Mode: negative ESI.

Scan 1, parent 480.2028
367.143 100 C21H21NO5-•
175.077 88 C11H11O2-
190.051 77 C10H8NO3-
411.133 30 C22H21NO7-•
191.058 27 C10H9NO3-•
176.036 18 C9H6NO3-
189.043 18 C10H7NO3-•
175.028 11 C9H5NO3-•
352.119 11 C20H18NO5-
202.079 9
121.030 7 C7H5O2-
177.092 6 C11H13O2-
133.030 6 C8H5O2-
324.088 6 C18H14NO5-
188.036 5 C10H6NO3-
368.146 5
131.087 5 C10H11-
204.067 4 C11H10NO3-
298.073 4
254.082 3
480.203 3 precursor
176.080 3
133.066 3
230.046 3
161.061 3
What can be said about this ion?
The ion is C27H30NO7-.

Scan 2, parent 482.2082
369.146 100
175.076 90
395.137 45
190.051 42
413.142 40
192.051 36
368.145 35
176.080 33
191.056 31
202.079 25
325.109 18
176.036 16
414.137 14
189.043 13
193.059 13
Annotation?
Unknown.

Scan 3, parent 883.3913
441.192 100 C25H29O7-
353.212 9 C23H29O3-
341.176 8 C21H25O4-
442.195 7
883.392 6 precursor
297.186 6 C20H25O2-
202.079 3
282.162 2
Identity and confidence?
The ion is C50H59O14-.

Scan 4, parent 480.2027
367.142 100 C21H21NO5-•
411.132 87 C22H21NO7-•
480.203 64 precursor
175.076 57 C11H11O2-
190.051 43 C10H8NO3-
191.058 25 C10H9NO3-•
189.043 13 C10H7NO3-•
352.119 11 C20H18NO5-
324.088 8 C18H14NO5-
298.072 5 C16H12NO5-
202.079 4
368.146 4
177.092 4
412.136 4
176.035 3
234.040 3
150.032 3
Annotation?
The ion is C27H30NO7-.

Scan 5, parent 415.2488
415.249 100 precursor
194.059 49 C10H10O4-•
150.069 10 C9H10O2-•
371.260 7 C24H35O3- loss of CO2
202.079 6
Which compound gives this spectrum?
Likely formula C25H36O5 ([M-H]-, ion C25H35O5-). Likely class: Prenol lipids.
Candidates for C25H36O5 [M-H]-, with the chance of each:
CC(=CCC1(C)C(=O)C(C)=C(O)C(C(=O)O)=C1C)CCC=C(C)CCC1OC1(C)C: 21%
COC(=O)C1=C(C)C(C)(CC=C(C)CCC=C(C)CCC2OC2(C)C)C(=O)C=C1O: 4%
CC1=C2OC3(CC2(C)C(C)=C(C(=O)O)C1=O)C(C)CCC1C(C)(C)C(O)CCC13C: 3%
not listed: 72%
